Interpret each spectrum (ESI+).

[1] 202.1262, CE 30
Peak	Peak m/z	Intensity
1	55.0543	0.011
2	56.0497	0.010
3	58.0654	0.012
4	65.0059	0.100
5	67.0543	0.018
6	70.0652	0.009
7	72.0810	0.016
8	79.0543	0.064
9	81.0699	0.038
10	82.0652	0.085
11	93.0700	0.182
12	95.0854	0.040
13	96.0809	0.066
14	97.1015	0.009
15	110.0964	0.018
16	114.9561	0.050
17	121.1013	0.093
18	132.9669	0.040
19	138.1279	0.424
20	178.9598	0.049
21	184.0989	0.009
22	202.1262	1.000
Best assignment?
[M+H]+ of C10H19NOS. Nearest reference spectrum 9-methanesulfinylnonanenitrile, CS(=O)CCCCCCCCC#N; the fit is partial, so an isomer is as likely. Class: Organosulfur compounds / Sulfoxides. RT 12.6 min.

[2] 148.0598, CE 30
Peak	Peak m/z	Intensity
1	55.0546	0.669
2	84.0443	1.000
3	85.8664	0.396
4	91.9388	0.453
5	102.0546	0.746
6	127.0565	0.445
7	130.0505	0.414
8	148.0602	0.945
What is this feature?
Ion formula C5H10NO4+; adduct and structure open. RT 12.6 min.

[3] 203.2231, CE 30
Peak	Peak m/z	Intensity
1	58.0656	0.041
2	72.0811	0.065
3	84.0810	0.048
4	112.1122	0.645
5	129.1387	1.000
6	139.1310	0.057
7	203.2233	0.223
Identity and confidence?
[M+H]+, C10H26N4, NCCCNCCCCNCCCN, Spermine [level 2] A positional isomer or stereoisomer could give the same spectrum. (Organonitrogen compounds). RT 12.6 min.

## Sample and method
Source: Arabidopsis thaliana
Acquired on: Thermo Q Exactive HF hybrid Orbitrap
Material: plant tissue
Method: HILIC amide, positive mode
Project: Arabidopsis Nit1 knockout metabolomics
Repository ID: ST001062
